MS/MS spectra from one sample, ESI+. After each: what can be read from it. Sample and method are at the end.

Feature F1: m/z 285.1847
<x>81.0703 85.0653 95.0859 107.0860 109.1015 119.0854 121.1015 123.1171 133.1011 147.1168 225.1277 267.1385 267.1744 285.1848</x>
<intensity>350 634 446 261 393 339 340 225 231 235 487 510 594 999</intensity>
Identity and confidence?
Ion formula C19H25O2+; adduct and structure open. Confidence 1.00. It comes off at 601 s.
Fragment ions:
285.1848: C19H25O2+ (precursor)
267.1744: C19H23O+
225.1277: C16H17O+
147.1168: C11H15+
133.1011: C10H13+
123.1171: C9H15+
121.1015: C9H13+
119.0854: C9H11+
109.1015: C8H13+
107.0860: C8H11+
95.0859: C7H11+
85.0653: C5H9O+
81.0703: C6H9+

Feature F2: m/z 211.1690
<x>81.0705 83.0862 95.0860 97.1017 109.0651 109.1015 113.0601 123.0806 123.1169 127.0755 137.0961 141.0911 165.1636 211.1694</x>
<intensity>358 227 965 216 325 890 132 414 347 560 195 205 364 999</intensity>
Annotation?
Ion C13H23O2+, likely [M+H]+ of C13H22O2; structure open. Confidence 0.99. It comes off at 606 s.
Fragment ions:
211.1694: C13H23O2+ (precursor)
165.1636: C12H21+
141.0911: C8H13O2+
137.0961: C9H13O+
127.0755: C7H11O2+
123.1169: C9H15+
123.0806: C8H11O+
113.0601: C6H9O2+
109.1015: C8H13+
109.0651: C7H9O+
97.1017: C7H13+
95.0860: C7H11+
83.0862: C6H11+
81.0705: C6H9+

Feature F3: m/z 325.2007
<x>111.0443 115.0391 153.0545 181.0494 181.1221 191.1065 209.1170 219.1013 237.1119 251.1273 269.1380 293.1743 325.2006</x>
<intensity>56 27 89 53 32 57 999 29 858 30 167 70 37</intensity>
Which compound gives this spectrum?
Ion C18H29O5+, likely [M+H]+ of C18H28O5; structure open. Confidence 0.84. It comes off at 604 s.
Fragment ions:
325.2006: C18H29O5+ (precursor)
293.1743: C17H25O4+
269.1380: C14H21O5+
237.1119: C13H17O4+
209.1170: C12H17O3+
191.1065: C12H15O2+
181.0494: C9H9O4+
153.0545: C8H9O3+
111.0443: C6H7O2+

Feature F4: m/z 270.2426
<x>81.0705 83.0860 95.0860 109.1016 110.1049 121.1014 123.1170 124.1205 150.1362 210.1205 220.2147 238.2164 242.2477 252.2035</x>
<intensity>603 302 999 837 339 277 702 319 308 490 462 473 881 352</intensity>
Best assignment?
Ion formula C16H32NO2+; adduct and structure open. Confidence 1.00. It comes off at 603 s.
Fragment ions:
242.2477: C15H32NO+
238.2164: C15H28NO+
123.1170: C9H15+
121.1014: C9H13+
109.1016: C8H13+
95.0860: C7H11+
83.0860: C6H11+
81.0705: C6H9+

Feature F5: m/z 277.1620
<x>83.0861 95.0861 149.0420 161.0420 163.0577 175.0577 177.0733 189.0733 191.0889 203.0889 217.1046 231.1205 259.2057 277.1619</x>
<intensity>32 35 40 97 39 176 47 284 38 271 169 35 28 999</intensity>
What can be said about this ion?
Ion formula C17H25OS+; adduct and structure open. Confidence 0.91. It comes off at 607 s.
Fragment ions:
277.1619: C17H25OS+ (precursor)
231.1205: C15H19S+
217.1046: C14H17S+
203.0889: C13H15S+
191.0889: C12H15S+
189.0733: C12H13S+
177.0733: C11H13S+
175.0577: C11H11S+
163.0577: C10H11S+
161.0420: C10H9S+
149.0420: C9H9S+
95.0861: C7H11+
83.0861: C6H11+

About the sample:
Source given for the study: environmental samples
Mass spectrometer: Q Exactive
Extract: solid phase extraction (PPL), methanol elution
Method: C18 reverse phase, Q Exactive
Setting: nearshore
Depth (m): 10
Material: seawater dissolved organic matter
Dataset: DOM samples from Aruba 2019
